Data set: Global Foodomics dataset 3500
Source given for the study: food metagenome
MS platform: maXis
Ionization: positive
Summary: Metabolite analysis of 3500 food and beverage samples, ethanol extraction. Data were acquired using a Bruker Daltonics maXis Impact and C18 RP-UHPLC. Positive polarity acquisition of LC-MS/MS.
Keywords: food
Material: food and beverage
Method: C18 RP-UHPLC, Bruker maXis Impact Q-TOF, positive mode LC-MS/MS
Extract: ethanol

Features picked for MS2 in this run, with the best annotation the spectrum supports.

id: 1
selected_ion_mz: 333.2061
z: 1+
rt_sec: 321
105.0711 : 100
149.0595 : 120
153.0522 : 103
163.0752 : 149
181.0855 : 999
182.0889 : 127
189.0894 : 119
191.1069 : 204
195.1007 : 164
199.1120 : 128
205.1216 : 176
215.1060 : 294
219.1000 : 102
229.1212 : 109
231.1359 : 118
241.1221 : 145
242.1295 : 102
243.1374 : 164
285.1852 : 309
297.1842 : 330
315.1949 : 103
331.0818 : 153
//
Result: The ion is C20H29O4+. Confidence 1.00.
Peak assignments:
149.0595 = C9H9O2+
163.0752 = C10H11O2+
181.0855 = C10H13O3+
191.1069 = C12H15O2+
195.1007 = C11H15O3+
199.1120 = C14H15O+
205.1216 = C13H17O2+
215.1060 = C14H15O2+
229.1212 = C15H17O2+
242.1295 = C16H18O2+•
243.1374 = C16H19O2+ (C4H10O2 lost)
285.1852 = C19H25O2+ (CH4O2 lost)
297.1842 = C20H25O2+ (2 H2O lost)
315.1949 = C20H27O3+ (H2O lost)

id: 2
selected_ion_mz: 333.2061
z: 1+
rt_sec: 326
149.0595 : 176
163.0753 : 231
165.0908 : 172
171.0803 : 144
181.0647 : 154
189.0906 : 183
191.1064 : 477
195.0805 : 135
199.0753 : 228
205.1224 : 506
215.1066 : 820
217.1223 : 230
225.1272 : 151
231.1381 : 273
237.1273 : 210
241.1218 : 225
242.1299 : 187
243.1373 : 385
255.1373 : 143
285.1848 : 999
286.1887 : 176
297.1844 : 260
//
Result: Ion C20H29O4+, likely [M+H]+ of C20H28O4; structure open. Confidence 0.99.
Peak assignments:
149.0595 = C9H9O2+
163.0753 = C10H11O2+
165.0908 = C10H13O2+
171.0803 = C12H11O+
181.0647 = C13H9O+
189.0906 = C12H13O2+
191.1064 = C12H15O2+
205.1224 = C13H17O2+
215.1066 = C14H15O2+
217.1223 = C14H17O2+
231.1381 = C15H19O2+
237.1273 = C17H17O+ (C3H12O3 lost)
242.1299 = C16H18O2+•
243.1373 = C16H19O2+ (C4H10O2 lost)
255.1373 = C17H19O2+ (C3H10O2 lost)
285.1848 = C19H25O2+ (CH4O2 lost)
297.1844 = C20H25O2+ (2 H2O lost)

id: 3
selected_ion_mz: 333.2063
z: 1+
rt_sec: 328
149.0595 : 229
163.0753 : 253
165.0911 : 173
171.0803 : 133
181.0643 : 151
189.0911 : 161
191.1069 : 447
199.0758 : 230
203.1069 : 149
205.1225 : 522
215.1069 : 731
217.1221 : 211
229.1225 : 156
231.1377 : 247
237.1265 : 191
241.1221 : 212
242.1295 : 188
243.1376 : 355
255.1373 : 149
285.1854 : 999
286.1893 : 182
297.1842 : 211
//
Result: Ion C20H29O4+, likely [M+H]+ of C20H28O4; structure open. Confidence 0.99.
Peak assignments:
149.0595 = C9H9O2+
163.0753 = C10H11O2+
165.0911 = C10H13O2+
171.0803 = C12H11O+
181.0643 = C13H9O+
189.0911 = C12H13O2+
191.1069 = C12H15O2+
203.1069 = C13H15O2+
205.1225 = C13H17O2+
215.1069 = C14H15O2+
217.1221 = C14H17O2+
229.1225 = C15H17O2+
231.1377 = C15H19O2+
237.1265 = C17H17O+ (C3H12O3 lost)
242.1295 = C16H18O2+•
243.1376 = C16H19O2+ (C4H10O2 lost)
255.1373 = C17H19O2+ (C3H10O2 lost)
285.1854 = C19H25O2+ (CH4O2 lost)
297.1842 = C20H25O2+ (2 H2O lost)

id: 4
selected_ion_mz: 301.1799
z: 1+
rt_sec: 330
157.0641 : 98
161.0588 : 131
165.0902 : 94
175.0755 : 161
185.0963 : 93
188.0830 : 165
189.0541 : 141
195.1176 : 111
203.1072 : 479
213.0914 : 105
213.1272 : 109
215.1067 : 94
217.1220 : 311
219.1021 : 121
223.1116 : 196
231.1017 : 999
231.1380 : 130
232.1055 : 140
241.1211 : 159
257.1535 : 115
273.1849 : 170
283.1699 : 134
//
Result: The ion is C19H25O3+. Confidence 1.00.
Peak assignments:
157.0641 = C11H9O+
161.0588 = C10H9O2+
165.0902 = C10H13O2+
175.0755 = C11H11O2+
185.0963 = C13H13O+
188.0830 = C12H12O2+•
189.0541 = C11H9O3+
195.1176 = C15H15+
203.1072 = C13H15O2+ (C6H10O lost)
213.0914 = C14H13O2+ (C5H12O lost)
213.1272 = C15H17O+ (C4H8O2 lost)
215.1067 = C14H15O2+ (C5H10O lost)
217.1220 = C14H17O2+ (C5H8O lost)
219.1021 = C13H15O3+ (C6H10 lost)
223.1116 = C16H15O+ (C3H10O2 lost)
231.1017 = C14H15O3+ (C5H10 lost)
231.1380 = C15H19O2+ (C4H6O lost)
241.1211 = C16H17O2+ (C3H8O lost)
257.1535 = C17H21O2+ (C2H4O lost)
273.1849 = C18H25O2+ (CO lost)
283.1699 = C19H23O2+ (H2O lost)

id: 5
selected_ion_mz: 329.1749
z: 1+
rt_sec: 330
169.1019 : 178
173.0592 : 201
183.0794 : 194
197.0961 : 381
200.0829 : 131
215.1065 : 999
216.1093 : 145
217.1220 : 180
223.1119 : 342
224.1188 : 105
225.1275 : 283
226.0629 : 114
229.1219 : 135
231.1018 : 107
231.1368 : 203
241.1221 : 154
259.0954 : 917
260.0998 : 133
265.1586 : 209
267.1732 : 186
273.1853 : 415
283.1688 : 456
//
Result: The ion is C20H25O4+. Confidence 1.00.
Peak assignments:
169.1019 = C13H13+
173.0592 = C11H9O2+
183.0794 = C13H11O+
197.0961 = C14H13O+
200.0829 = C13H12O2+•
215.1065 = C14H15O2+
217.1220 = C14H17O2+
223.1119 = C16H15O+
224.1188 = C16H16O+•
225.1275 = C16H17O+
226.0629 = C14H10O3+•
229.1219 = C15H17O2+
231.1018 = C14H15O3+ (C6H10O lost)
231.1368 = C15H19O2+ (C5H6O2 lost)
241.1221 = C16H17O2+ (C4H8O2 lost)
259.0954 = C15H15O4+ (C5H10 lost)
265.1586 = C19H21O+ (CH2O2 + H2O lost)
267.1732 = C19H23O+ (CH2O3 lost)
273.1853 = C18H25O2+ (C2O2 lost)
283.1688 = C19H23O2+ (CH2O2 lost)

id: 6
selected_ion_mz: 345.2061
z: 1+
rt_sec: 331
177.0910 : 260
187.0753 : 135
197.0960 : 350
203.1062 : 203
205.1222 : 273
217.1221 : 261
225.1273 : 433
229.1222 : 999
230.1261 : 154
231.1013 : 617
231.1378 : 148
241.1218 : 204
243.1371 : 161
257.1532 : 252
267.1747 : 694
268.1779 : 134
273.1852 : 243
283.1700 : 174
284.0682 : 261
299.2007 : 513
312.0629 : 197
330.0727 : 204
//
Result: Ion C21H29O4+, likely [M+H]+ of C21H28O4; structure open. Class: Prenol lipids. Confidence 0.90.
Peak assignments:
177.0910 = C11H13O2+
187.0753 = C12H11O2+
197.0960 = C14H13O+
203.1062 = C13H15O2+
205.1222 = C13H17O2+
217.1221 = C14H17O2+
225.1273 = C16H17O+
229.1222 = C15H17O2+
231.1013 = C14H15O3+
231.1378 = C15H19O2+
241.1218 = C16H17O2+
243.1371 = C16H19O2+
257.1532 = C17H21O2+ (C4H8O2 lost)
267.1747 = C19H23O+ (C2H6O3 lost)
273.1852 = C18H25O2+ (C3H4O2 lost)
283.1700 = C19H23O2+ (C2H6O2 lost)
299.2007 = C20H27O2+ (CH2O2 lost)
Candidates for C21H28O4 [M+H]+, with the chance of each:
COc1c(C(C)C)cc2c(c1O)C13CCC(OC1=O)C(C)(C)C3CC2 0.16
COc1c(C(C)C)cc2c(c1O)C13CCCC(C)(C)C1CC2OC3=O 0.07
CC(C)c1cc2c(c(O)c1O)C13CCCC(C)(C)C1CCC2OC3=O 0.06
COc1c(C(C)C)cc2c(c1O)CC13CCCC(C)(C(=O)O1)C3CC2 0.03
not listed 0.68

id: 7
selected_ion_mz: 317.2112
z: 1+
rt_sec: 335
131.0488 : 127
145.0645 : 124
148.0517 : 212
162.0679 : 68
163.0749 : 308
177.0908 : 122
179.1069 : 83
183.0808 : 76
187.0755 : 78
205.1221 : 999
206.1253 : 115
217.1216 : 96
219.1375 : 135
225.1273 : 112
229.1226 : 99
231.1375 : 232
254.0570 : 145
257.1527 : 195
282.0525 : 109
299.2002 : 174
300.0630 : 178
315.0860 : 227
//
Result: Ion C20H29O3+, likely [M+H]+ of C20H28O3; structure open. Confidence 0.94.
Peak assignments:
131.0488 = C9H7O+
145.0645 = C10H9O+
148.0517 = C9H8O2+•
163.0749 = C10H11O2+
177.0908 = C11H13O2+
179.1069 = C11H15O2+
187.0755 = C12H11O2+
205.1221 = C13H17O2+
217.1216 = C14H17O2+
219.1375 = C14H19O2+ (C6H10O lost)
229.1226 = C15H17O2+ (C5H12O lost)
231.1375 = C15H19O2+ (C5H10O lost)
257.1527 = C17H21O2+ (C3H8O lost)
299.2002 = C20H27O2+ (H2O lost)

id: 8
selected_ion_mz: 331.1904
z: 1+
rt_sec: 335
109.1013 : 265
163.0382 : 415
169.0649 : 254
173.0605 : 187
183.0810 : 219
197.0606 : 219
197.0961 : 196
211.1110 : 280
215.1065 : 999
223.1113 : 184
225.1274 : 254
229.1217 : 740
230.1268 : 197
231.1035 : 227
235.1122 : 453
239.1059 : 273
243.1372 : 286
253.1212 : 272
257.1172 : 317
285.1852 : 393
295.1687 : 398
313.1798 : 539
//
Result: The ion is C20H27O4+. Confidence 1.00.
Peak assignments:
109.1013 = C8H13+
163.0382 = C9H7O3+
169.0649 = C12H9O+
173.0605 = C11H9O2+
183.0810 = C13H11O+
197.0961 = C14H13O+
211.1110 = C15H15O+
215.1065 = C14H15O2+
225.1274 = C16H17O+
229.1217 = C15H17O2+
235.1122 = C17H15O+ (C3H12O3 lost)
243.1372 = C16H19O2+ (C4H8O2 lost)
253.1212 = C17H17O2+ (C3H10O2 lost)
257.1172 = C16H17O3+ (C4H10O lost)
285.1852 = C19H25O2+ (CH2O2 lost)
295.1687 = C20H23O2+ (2 H2O lost)
313.1798 = C20H25O3+ (H2O lost)

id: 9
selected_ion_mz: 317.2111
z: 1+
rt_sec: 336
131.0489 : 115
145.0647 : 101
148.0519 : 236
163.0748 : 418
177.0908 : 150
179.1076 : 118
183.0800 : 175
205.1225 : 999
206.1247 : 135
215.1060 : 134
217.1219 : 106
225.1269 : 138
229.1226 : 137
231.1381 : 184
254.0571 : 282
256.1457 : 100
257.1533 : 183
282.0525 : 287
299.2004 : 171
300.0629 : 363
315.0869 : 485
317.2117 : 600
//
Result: Ion C20H29O3+, likely [M+H]+ of C20H28O3; structure open. Confidence 0.92.
Peak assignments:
131.0489 = C9H7O+
145.0647 = C10H9O+
148.0519 = C9H8O2+•
163.0748 = C10H11O2+
177.0908 = C11H13O2+
205.1225 = C13H17O2+
215.1060 = C14H15O2+
217.1219 = C14H17O2+
229.1226 = C15H17O2+ (C5H12O lost)
231.1381 = C15H19O2+ (C5H10O lost)
256.1457 = C17H20O2+•
257.1533 = C17H21O2+ (C3H8O lost)
299.2004 = C20H27O2+ (H2O lost)
317.2117 = C20H29O3+ (precursor)

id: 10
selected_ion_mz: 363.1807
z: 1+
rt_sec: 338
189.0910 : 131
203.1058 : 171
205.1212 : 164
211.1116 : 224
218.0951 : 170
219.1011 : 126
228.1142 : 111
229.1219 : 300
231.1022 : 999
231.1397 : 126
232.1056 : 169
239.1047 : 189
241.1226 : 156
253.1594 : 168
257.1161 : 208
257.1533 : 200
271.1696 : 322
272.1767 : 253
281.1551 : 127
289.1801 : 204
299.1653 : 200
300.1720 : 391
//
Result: Ion C20H27O6+, likely [M+H]+ of C20H26O6; structure open. Confidence 0.97.
Peak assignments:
189.0910 = C12H13O2+
203.1058 = C13H15O2+
205.1212 = C13H17O2+
211.1116 = C15H15O+
219.1011 = C13H15O3+
228.1142 = C15H16O2+•
229.1219 = C15H17O2+
231.1022 = C14H15O3+
241.1226 = C16H17O2+
253.1594 = C18H21O+
257.1161 = C16H17O3+
257.1533 = C17H21O2+
271.1696 = C18H23O2+ (C2H4O4 lost)
272.1767 = C18H24O2+•
289.1801 = C18H25O3+ (C2H2O3 lost)
300.1720 = C19H24O3+•
Candidates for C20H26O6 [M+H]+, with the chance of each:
CC(C)c1cc2c(c(O)c1O)C1(C(=O)O)CCCC(C)(C)C1C(=O)C2O 0.13
CC(C)c1cc(O)c2c(c1O)C(O)C(=O)C1C(C)(C)CCCC21C(=O)O 0.07
CC(C)c1cc2c(c(O)c1O)C1(C(=O)O)CCCC(C)(C)C1C1OOC21 0.03
not listed 0.77

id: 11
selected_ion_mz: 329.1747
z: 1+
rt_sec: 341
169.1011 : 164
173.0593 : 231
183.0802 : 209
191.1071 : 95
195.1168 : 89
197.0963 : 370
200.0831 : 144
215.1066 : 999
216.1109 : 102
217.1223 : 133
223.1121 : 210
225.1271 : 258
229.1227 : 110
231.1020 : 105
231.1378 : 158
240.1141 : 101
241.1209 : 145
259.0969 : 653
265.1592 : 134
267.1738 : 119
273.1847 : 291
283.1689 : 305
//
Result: The ion is C20H25O4+. Confidence 1.00.
Peak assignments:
169.1011 = C13H13+
173.0593 = C11H9O2+
183.0802 = C13H11O+
191.1071 = C12H15O2+
195.1168 = C15H15+
197.0963 = C14H13O+
200.0831 = C13H12O2+•
215.1066 = C14H15O2+
217.1223 = C14H17O2+
223.1121 = C16H15O+
225.1271 = C16H17O+
229.1227 = C15H17O2+
231.1020 = C14H15O3+ (C6H10O lost)
231.1378 = C15H19O2+ (C5H6O2 lost)
240.1141 = C16H16O2+•
259.0969 = C15H15O4+ (C5H10 lost)
265.1592 = C19H21O+ (CH2O2 + H2O lost)
267.1738 = C19H23O+ (CH2O3 lost)
273.1847 = C18H25O2+ (C2O2 lost)
283.1689 = C19H23O2+ (CH2O2 lost)

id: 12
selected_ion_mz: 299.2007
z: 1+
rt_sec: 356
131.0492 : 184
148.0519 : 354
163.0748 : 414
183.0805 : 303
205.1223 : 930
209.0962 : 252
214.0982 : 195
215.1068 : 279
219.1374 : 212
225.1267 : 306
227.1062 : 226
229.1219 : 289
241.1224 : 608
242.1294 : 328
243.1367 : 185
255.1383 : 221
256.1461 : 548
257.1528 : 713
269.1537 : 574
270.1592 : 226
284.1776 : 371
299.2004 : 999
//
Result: The ion is C20H27O2+. Confidence 1.00.
Peak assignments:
131.0492 = C9H7O+
148.0519 = C9H8O2+•
163.0748 = C10H11O2+
183.0805 = C13H11O+
205.1223 = C13H17O2+ (C7H10 lost)
214.0982 = C14H14O2+•
215.1068 = C14H15O2+ (C6H12 lost)
219.1374 = C14H19O2+ (C6H8 lost)
225.1267 = C16H17O+ (C4H10O lost)
227.1062 = C15H15O2+ (C5H12 lost)
229.1219 = C15H17O2+ (C5H10 lost)
241.1224 = C16H17O2+ (C4H10 lost)
242.1294 = C16H18O2+•
243.1367 = C16H19O2+ (C4H8 lost)
255.1383 = C17H19O2+ (C3H8 lost)
256.1461 = C17H20O2+•
257.1528 = C17H21O2+ (C3H6 lost)
269.1537 = C18H21O2+ (C2H6 lost)
284.1776 = C19H24O2+•
299.2004 = C20H27O2+ (precursor)
